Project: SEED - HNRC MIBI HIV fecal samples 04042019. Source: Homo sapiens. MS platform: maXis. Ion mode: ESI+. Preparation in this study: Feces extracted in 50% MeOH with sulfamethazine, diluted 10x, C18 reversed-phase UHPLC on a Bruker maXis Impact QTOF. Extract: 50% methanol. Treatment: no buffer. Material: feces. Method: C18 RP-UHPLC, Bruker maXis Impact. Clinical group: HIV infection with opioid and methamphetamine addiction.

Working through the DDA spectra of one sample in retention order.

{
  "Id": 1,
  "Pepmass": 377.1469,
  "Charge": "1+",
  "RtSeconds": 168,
  "ions": [[84.0824,4.35],[99.0466,3.15],[110.0724,4.56],[120.0823,14.32],[140.1081,11.26],[172.0871,18.02,"C10H10N3+"],[173.0917,4.32],[175.0897,3.15],[198.0666,9.84,"C11H8N3O+"],[200.0827,9.26,"C11H10N3O+"],[200.1271,4.32],[216.0767,4.73],[225.1230,3.79],[243.0889,100.00],[244.0918,11.85],[359.1314,6.38],[377.1463,31.08,"C17H21N4O6+ (precursor)"]]
}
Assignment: Level 3: C17H20N4O6 | [M+H]+ | Riboflavin or isomer | Cc1cc2nc3c(=O)[nH]c(=O)nc-3n(CC(O)C(O)C(O)CO)c2cc1C

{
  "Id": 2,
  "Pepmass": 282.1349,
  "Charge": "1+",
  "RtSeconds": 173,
  "ions": [[90.0572,5.60,"C3H8NO2+"],[103.0541,10.63,"C8H7+"],[123.0453,23.36,"C7H7O2+"],[124.0477,3.82],[131.0498,71.19,"C9H7O+"],[132.0538,5.29],[133.0621,3.01],[147.0824,11.87,"C10H11O+"],[149.0605,100.00,"C9H9O2+"],[150.0646,9.48],[155.0576,3.46],[163.0767,5.54,"C10H11O2+"],[165.0898,4.16],[175.0749,3.29],[193.0878,47.44,"C11H13O3+"],[194.0948,8.41]]
}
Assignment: The ion is C14H20NO5+.

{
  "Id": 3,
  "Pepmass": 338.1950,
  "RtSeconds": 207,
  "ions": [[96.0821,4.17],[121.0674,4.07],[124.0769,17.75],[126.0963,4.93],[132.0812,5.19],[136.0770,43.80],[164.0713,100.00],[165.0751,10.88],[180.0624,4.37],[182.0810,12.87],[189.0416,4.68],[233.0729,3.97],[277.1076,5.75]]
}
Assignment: No annotation.

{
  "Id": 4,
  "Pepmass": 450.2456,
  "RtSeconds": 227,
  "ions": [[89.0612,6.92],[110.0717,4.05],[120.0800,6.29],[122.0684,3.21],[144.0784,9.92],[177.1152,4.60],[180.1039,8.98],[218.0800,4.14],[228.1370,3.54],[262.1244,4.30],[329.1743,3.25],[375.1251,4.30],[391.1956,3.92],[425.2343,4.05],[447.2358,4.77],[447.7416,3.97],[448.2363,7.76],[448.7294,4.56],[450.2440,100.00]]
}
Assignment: No annotation.

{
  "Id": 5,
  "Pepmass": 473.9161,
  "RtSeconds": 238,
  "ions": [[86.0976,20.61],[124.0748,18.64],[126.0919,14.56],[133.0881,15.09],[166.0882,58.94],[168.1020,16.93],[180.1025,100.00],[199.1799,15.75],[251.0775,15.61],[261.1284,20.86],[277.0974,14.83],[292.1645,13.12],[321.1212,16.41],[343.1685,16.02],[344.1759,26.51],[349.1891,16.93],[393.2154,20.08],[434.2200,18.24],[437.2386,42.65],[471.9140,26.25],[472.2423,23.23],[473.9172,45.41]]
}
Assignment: No confident match or formula.

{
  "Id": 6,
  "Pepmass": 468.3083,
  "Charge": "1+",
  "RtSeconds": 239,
  "ions": [[86.0973,1.27],[89.0609,1.45],[95.0600,1.75,"C5H7N2+"],[109.1031,3.20,"C8H13+"],[110.0726,37.30,"C5H8N3+"],[111.0762,2.49],[112.0872,3.10,"C5H10N3+"],[155.1074,2.93,"C9H15O2+"],[156.0781,37.43,"C6H10N3O2+"],[157.0803,1.95],[166.0888,1.31],[180.1031,3.59,"C10H14NO2+"],[277.2158,2.04],[301.1563,1.20],[343.1704,1.65],[344.1740,1.74],[404.2929,1.44],[422.3027,27.39,"C23H40N3O4+"],[423.3041,8.60],[424.3142,4.62],[468.3076,100.00,"C24H42N3O6+ (precursor)"]]
}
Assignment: C24H42N3O6+; most likely C24H41N3O6 as [M+H]+. No structure assigned.

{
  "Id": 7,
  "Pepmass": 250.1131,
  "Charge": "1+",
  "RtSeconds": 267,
  "ions": [[134.0474,51.95,"C5H4N5+"],[165.0234,16.15,"C6H5N4S+"],[167.0274,5.89],[182.0507,100.00,"C6H8N5S+"],[183.0527,4.75],[184.0470,7.29],[194.0541,5.79]]
}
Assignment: C11H16N5S+; most likely C11H15N5S as [M+H]+. No structure assigned. Likely class: Imidazopyrimidines.
Chance of each structure for C11H15N5S [M+H]+: N-(3-methylbut-2-enyl)-2-methylsulfanyl-7H-purin-6-amine, CSc1nc(NCC=C(C)C)c2[nH]cnc2n1 (0.34); none of these (0.66)

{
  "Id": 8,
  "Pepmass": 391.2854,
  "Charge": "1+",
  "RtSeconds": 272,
  "ions": [[91.0559,13.35,"C7H7+"],[98.0071,49.12],[100.0773,10.61],[116.0167,12.63],[127.0513,22.67],[131.0868,15.89,"C10H11+"],[133.1017,10.36,"C10H13+"],[145.1023,15.09,"C11H13+"],[147.1175,22.01,"C11H15+"],[159.1182,16.38,"C12H15+"],[161.1334,11.01,"C12H17+"],[173.1341,12.17,"C13H17+"],[199.1488,13.33,"C15H19+"],[207.1392,10.35,"C13H19O2+"],[213.1665,21.59,"C16H21+"],[214.1201,10.68],[252.1752,9.69],[319.2437,9.94,"C24H31+"],[337.2515,14.87],[355.2641,100.00,"C24H35O2+"],[356.2671,25.88],[361.1928,13.13]]
}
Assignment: The ion is C24H39O4+.

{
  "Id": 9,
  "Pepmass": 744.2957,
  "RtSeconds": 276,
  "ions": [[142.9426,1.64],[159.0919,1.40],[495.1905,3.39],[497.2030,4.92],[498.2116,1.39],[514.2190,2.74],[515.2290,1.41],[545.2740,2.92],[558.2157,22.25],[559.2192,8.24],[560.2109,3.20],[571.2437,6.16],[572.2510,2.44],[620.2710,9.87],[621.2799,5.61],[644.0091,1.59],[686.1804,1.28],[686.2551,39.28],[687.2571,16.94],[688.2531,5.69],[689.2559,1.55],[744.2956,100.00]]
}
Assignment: Unknown.

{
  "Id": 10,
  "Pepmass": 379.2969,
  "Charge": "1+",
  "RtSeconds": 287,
  "ions": [[109.1027,17.29,"C8H13+"],[135.0815,24.62,"C9H11O+"],[140.0557,19.30],[147.0818,47.68,"C10H11O+"],[151.0765,29.15,"C9H11O2+"],[161.0964,21.81,"C11H13O+"],[163.0769,39.84,"C10H11O2+"],[171.1179,18.99,"C13H15+"],[175.0773,48.14,"C11H11O2+"],[175.1134,23.32,"C12H15O+"],[189.0910,20.25,"C12H13O2+"],[199.1128,20.61,"C14H15O+"],[203.1077,29.76,"C13H15O2+"],[245.1909,21.36,"C17H25O+"],[255.1763,18.59],[273.1882,41.16],[290.2121,18.04,"C18H28NO2+"],[344.2597,100.00,"C22H34NO2+"],[345.2632,20.80],[361.2848,77.54,"C22H37N2O2+"],[362.2846,21.91],[379.2954,17.79,"C22H39N2O3+ (precursor)"]]
}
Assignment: Tentative composition C22H39N2O3+.

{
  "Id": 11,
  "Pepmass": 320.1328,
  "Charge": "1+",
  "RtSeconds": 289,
  "ions": [[123.0464,4.94,"C7H7O2+"],[131.0504,17.69,"C9H7O+"],[132.0580,6.13],[135.0469,21.34],[151.1001,6.87],[152.1065,11.46],[159.0437,29.15],[160.0535,39.87],[161.0443,4.74,"C10H9S+"],[161.0584,5.78],[169.0332,34.84,"C8H9O2S+"],[170.0358,4.69],[175.0228,4.64,"C10H7OS+"],[187.0404,34.69,"C11H7O3+"],[188.0473,100.00],[189.0506,14.03],[193.0339,15.32,"C10H9O2S+"],[207.0473,5.44,"C11H11O2S+"],[220.0185,19.42],[235.0439,32.37,"C12H11O3S+"],[236.0469,6.62],[320.1335,14.53,"C17H22NO3S+ (precursor)"]]
}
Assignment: The ion is C17H22NO3S+.

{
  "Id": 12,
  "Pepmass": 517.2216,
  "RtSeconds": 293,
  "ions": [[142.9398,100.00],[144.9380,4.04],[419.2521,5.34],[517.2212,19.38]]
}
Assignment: Unassigned.

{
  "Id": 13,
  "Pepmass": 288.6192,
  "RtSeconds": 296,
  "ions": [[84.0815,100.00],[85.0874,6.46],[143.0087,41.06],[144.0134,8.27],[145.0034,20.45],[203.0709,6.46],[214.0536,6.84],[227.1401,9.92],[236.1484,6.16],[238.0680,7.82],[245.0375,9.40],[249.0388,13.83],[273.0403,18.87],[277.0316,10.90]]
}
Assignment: Unassigned.

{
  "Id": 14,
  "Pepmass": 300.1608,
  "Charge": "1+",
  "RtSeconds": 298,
  "ions": [[103.0542,6.06,"C8H7+"],[112.0765,3.52],[115.0556,3.73],[123.0452,22.71,"C7H7O2+"],[131.0505,14.61,"C9H7O+"],[138.0920,5.15,"C8H12NO+"],[141.0708,54.49,"C11H9+"],[142.0739,6.88],[147.0451,6.50,"C9H7O2+"],[149.0596,9.69,"C9H9O2+"],[164.1069,4.33,"C10H14NO+"],[169.0661,100.00,"C12H9O+"],[170.0697,13.11],[173.0587,3.32],[175.0397,22.22,"C10H7O3+"],[187.0764,22.67,"C12H11O2+"],[197.0617,26.66,"C13H9O2+"],[215.0714,31.79,"C13H11O3+"],[217.0525,7.70],[300.1603,5.41,"C18H22NO3+ (precursor)"]]
}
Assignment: The ion is C18H22NO3+.

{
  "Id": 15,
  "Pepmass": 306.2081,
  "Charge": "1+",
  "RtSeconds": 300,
  "ions": [[86.0976,30.83,"C5H12N+"],[87.1013,3.46],[112.0776,14.39,"C6H10NO+"],[123.0450,30.64,"C7H7O2+"],[124.0489,4.50],[126.0937,3.67,"C7H12NO+"],[140.0559,5.24],[154.1235,4.04,"C9H16NO+"],[160.0745,3.26],[161.0579,3.13],[180.1017,3.55,"C10H14NO2+"],[196.1715,9.69,"C12H22NO+"],[203.1104,3.42],[306.2077,100.00,"C18H28NO3+ (precursor)"]]
}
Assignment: C18H28NO3+; most likely C18H27NO3 as [M+H]+. No structure assigned. Likely class: Piperidines.
Chance of each structure for C18H27NO3 [M+H]+: O=C(CCCCCCc1ccc(O)c(O)c1)N1CCCCC1 (in silico) (0.21); none of these (0.79)

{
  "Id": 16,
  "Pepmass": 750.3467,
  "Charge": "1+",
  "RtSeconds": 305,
  "ions": [[98.0072,15.16,"C4H4NS+"],[140.0539,7.68,"C7H10NS+"],[145.0989,5.04,"C6H13N2O2+"],[171.0963,16.96,"C8H15N2S+"],[240.0810,5.41],[252.1769,10.50],[332.1489,5.40],[349.1739,5.69],[361.1934,5.89],[422.2453,17.55],[465.2500,20.31],[466.2533,5.69],[492.2800,6.40],[519.2432,58.59],[520.2452,20.36],[536.2690,73.78],[537.2717,26.29],[538.2708,7.26],[562.2474,5.03],[580.2584,100.00],[581.2611,39.99],[582.2603,10.19]]
}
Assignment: C38H52N7O5S2+; most likely C38H51N7O5S2 as [M+H]+. No structure assigned. Likely class: Carboxylic acids and derivatives.
Chance of each structure for C38H51N7O5S2 [M+H]+: CC(C)c1nc(CN(C)C(=O)NC(CCNCCO)C(=O)NC(CCC(Cc2ccccc2)NC(=O)OCc2cncs2)Cc2ccccc2)cs1 (0.47); none of these (0.53)

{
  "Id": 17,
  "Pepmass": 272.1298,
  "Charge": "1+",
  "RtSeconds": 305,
  "ions": [[115.0561,27.81,"C9H7+"],[116.0606,5.11],[135.0460,53.86,"C8H7O2+"],[136.0478,11.55],[137.0846,9.39],[143.0507,40.45,"C10H7O+"],[159.0456,7.23,"C10H7O2+"],[171.0442,21.17,"C11H7O2+"],[172.0517,5.07],[173.0611,12.93,"C11H9O2+ (piece *C=CC=Cc1ccc2c(c1)OCO2)"],[174.0641,4.48],[201.0558,100.00,"C12H9O3+ (piece *C(=O)C=CC=Cc1ccc2c(c1)OCO2)"],[201.0963,3.61],[202.0595,11.71],[203.0631,3.49],[256.2697,3.02],[272.1297,22.94,"C16H18NO3+ (precursor)"]]
}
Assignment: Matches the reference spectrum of Piperyline. Formula C16H17NO3, ion [M+H]+, structure O=C(C=CC=Cc1ccc2c(c1)OCO2)N1CCCC1.

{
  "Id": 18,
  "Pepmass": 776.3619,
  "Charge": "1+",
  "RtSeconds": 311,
  "ions": [[98.0070,13.44,"C4H4NS+ (piece *Cc1cncs1)"],[100.0768,4.79,"C5H10NO+ methylene-morpholinium"],[171.0963,5.06,"C8H15N2S+ (piece *N(C)Cc1csc(C(C)C)n1)"],[214.1199,4.68,"C9H16N3O3+"],[361.1925,3.99],[446.2451,10.15],[447.2484,3.09],[448.2603,13.46],[449.2638,4.06],[463.2711,7.93],[491.2659,13.33],[492.2694,4.17],[519.2062,4.09],[545.2590,20.07],[546.2618,7.14],[562.2850,15.21],[563.2878,5.80],[606.2749,100.00],[607.2772,56.20],[608.2763,15.17],[776.3608,11.21,"C40H54N7O5S2+ (precursor)"]]
}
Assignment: Best structure, with high confidence: Cobicistat, CC(C)c1nc(CN(C)C(=O)NC(CCN2CCOCC2)C(=O)NC(CCC(Cc2ccccc2)NC(=O)OCc2cncs2)Cc2ccccc2)cs1 (C40H53N7O5S2, [M+H]+). Likely class: Carboxylic acids and derivatives.
Chance of each structure for C40H53N7O5S2 [M+H]+: Cobicistat, CC(C)c1nc(CN(C)C(=O)NC(CCN2CCOCC2)C(=O)NC(CCC(Cc2ccccc2)NC(=O)OCc2cncs2)Cc2ccccc2)cs1 (0.93); none of these (0.07)

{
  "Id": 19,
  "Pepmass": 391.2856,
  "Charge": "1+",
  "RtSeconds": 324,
  "ions": [[107.0864,22.96,"C8H11+"],[119.0866,21.68,"C9H11+"],[121.1030,25.07,"C9H13+"],[133.1026,29.59,"C10H13+"],[135.1183,19.10,"C10H15+"],[145.1026,29.35,"C11H13+"],[147.1184,59.86,"C11H15+"],[149.1340,23.45,"C11H17+"],[159.1181,32.01,"C12H15+"],[161.1335,63.87,"C12H17+"],[199.1496,32.30,"C15H19+"],[201.1647,41.16,"C15H21+"],[213.1653,36.06,"C16H21+"],[215.1803,59.03,"C16H23+"],[309.2596,69.92,"C23H33+"],[310.2628,22.24],[319.2440,18.32,"C24H31+"],[327.2695,78.76,"C23H35O+"],[328.2722,21.52],[337.2540,46.73,"C24H33O+"],[355.2644,100.00,"C24H35O2+"],[356.2671,25.02]]
}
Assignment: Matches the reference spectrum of 12-Ketolithocholic acid. Formula C24H38O4, ion [M+H]+, structure CC(CCC(=O)O)C1CCC2C3CCC4CC(O)CCC4(C)C3CC(=O)C12C.

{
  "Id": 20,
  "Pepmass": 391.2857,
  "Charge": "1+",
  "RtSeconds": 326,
  "ions": [[107.0870,22.83,"C8H11+"],[119.0872,21.28,"C9H11+"],[133.1019,22.22,"C10H13+"],[135.1191,18.65,"C10H15+"],[145.1032,29.81,"C11H13+"],[147.1183,56.59,"C11H15+"],[149.1342,18.63,"C11H17+"],[159.1179,28.47,"C12H15+"],[161.1341,53.71,"C12H17+"],[187.1501,23.40,"C14H19+"],[199.1506,35.77,"C15H19+"],[201.1652,41.24,"C15H21+"],[213.1656,33.94,"C16H21+"],[215.1808,54.88,"C16H23+"],[309.2594,76.51,"C23H33+"],[310.2622,19.06],[327.2693,75.63,"C23H35O+"],[328.2719,19.15],[337.2538,51.17,"C24H33O+"],[355.2639,100.00,"C24H35O2+"],[356.2676,26.37],[373.2739,22.86,"C24H37O3+"]]
}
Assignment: Neutral formula C24H38O4 ([M+H]+); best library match 12-Ketolithocholic acid, SMILES CC(CCC(=O)O)C1CCC2C3CCC4CC(O)CCC4(C)C3CC(=O)C12C. (Lipids and lipid-like molecules > Steroids and steroid derivatives)

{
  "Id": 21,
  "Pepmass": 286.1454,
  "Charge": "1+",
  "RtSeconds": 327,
  "ions": [[115.0555,22.88,"C9H7+"],[135.0454,31.64,"C8H7O2+"],[143.0506,25.07,"C10H7O+"],[151.1005,3.72],[159.0455,6.49,"C10H7O2+"],[171.0456,22.96,"C11H7O2+"],[173.0609,9.05,"C11H9O2+ (piece *C=CC=Cc1ccc2c(c1)OCO2)"],[201.0561,100.00,"C12H9O3+ (piece *C(=O)C=CC=Cc1ccc2c(c1)OCO2)"],[202.0594,10.54],[286.1450,12.24,"C17H20NO3+ (precursor)"]]
}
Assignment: [M+H]+ of Piperine (C17H19NO3); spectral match. O=C(C=CC=Cc1ccc2c(c1)OCO2)N1CCCCC1

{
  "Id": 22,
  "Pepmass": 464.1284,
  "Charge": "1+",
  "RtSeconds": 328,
  "ions": [[143.0073,4.53,"C7H5ClF+"],[344.0495,100.00],[345.0527,20.54],[346.0472,29.96],[347.0506,4.65],[360.0443,4.61,"C18H12ClFNO4+"],[362.0599,35.62],[363.0635,8.69],[364.0591,12.23],[446.1170,76.22,"C23H22ClFNO5+"],[447.1211,20.94],[448.1149,25.88],[449.1160,3.87],[464.1277,36.65,"C23H24ClFNO6+ (precursor)"]]
}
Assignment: C23H24ClFNO6+; most likely C23H23ClFNO6 as [M+H]+. No structure assigned. Likely class: Quinolines and derivatives.
Chance of each structure for C23H23ClFNO6 [M+H]+: COc1cc2c(cc1Cc1cccc(Cl)c1F)c(=O)c(C(=O)O)cn2C(CO)C(C)CO (in silico) (0.18); COc1cc(Cc2cccc(Cl)c2F)c2c(c1)N(C(CO)C(C)C)C(=O)C(C(=O)O)C2=O (0.03); none of these (0.79)

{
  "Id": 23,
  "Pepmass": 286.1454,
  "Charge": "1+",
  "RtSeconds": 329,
  "ions": [[115.0556,25.34,"C9H7+"],[135.0454,32.98,"C8H7O2+"],[143.0506,27.00,"C10H7O+"],[151.1006,3.61],[159.0455,6.57,"C10H7O2+"],[171.0454,23.80,"C11H7O2+"],[173.0610,10.13,"C11H9O2+ (piece *C=CC=Cc1ccc2c(c1)OCO2)"],[201.0562,100.00,"C12H9O3+ (piece *C(=O)C=CC=Cc1ccc2c(c1)OCO2)"],[202.0596,10.91],[286.1453,11.23,"C17H20NO3+ (precursor)"]]
}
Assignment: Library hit: Piperine; C17H19NO3; [M+H]+; O=C(C=CC=Cc1ccc2c(c1)OCO2)N1CCCCC1. (Alkaloids and derivatives)

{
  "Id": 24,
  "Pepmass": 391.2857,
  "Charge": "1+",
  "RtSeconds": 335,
  "ions": [[107.0867,12.12,"C8H11+"],[119.0868,9.82,"C9H11+"],[121.1023,9.30,"C9H13+"],[133.1027,13.20,"C10H13+"],[145.1027,69.14,"C11H13+"],[146.1060,9.41],[147.1181,18.23,"C11H15+"],[149.1340,25.07,"C11H17+"],[159.1183,15.54,"C12H15+"],[161.1337,13.34,"C12H17+"],[185.1337,9.06,"C14H17+"],[199.1494,26.68,"C15H19+"],[201.1650,20.95,"C15H21+"],[213.1653,20.41,"C16H21+"],[215.1808,22.69,"C16H23+"],[227.1811,12.18,"C17H23+"],[309.2591,100.00,"C23H33+"],[310.2623,27.17],[319.2432,10.45,"C24H31+"],[337.2534,21.98,"C24H33O+"],[355.2644,50.20,"C24H35O2+"],[356.2681,14.12]]
}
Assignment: Neutral formula C24H38O4 ([M+H]+); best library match 12-Ketolithocholic acid, SMILES CC(CCC(=O)O)C1CCC2C3CCC4CC(O)CCC4(C)C3CC(=O)C12C.

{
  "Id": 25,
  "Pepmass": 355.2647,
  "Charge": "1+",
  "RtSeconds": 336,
  "ions": [[107.0868,19.51,"C8H11+"],[109.1027,15.76,"C8H13+"],[119.0865,15.50,"C9H11+"],[133.1025,19.12,"C10H13+"],[135.1174,21.47,"C10H15+"],[145.1026,94.24,"C11H13+"],[146.1057,14.39],[147.1181,35.67,"C11H15+"],[149.1334,44.24,"C11H17+"],[159.1183,22.25,"C12H15+"],[161.1339,23.69,"C12H17+"],[187.1484,15.25,"C14H19+"],[199.1492,23.97,"C15H19+"],[201.1651,19.53,"C15H21+"],[213.1654,20.90,"C16H21+"],[215.1794,18.09,"C16H23+"],[227.1808,14.90,"C17H23+"],[247.1708,14.78,"C16H23O2+"],[309.2594,100.00,"C23H33+"],[310.2622,28.03],[337.2535,14.88,"C24H33O+"],[355.2632,41.72,"C24H35O2+ (precursor)"]]
}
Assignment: The ion is C24H35O2+. Likely class: Steroids and steroid derivatives. Possibly formed in the source.
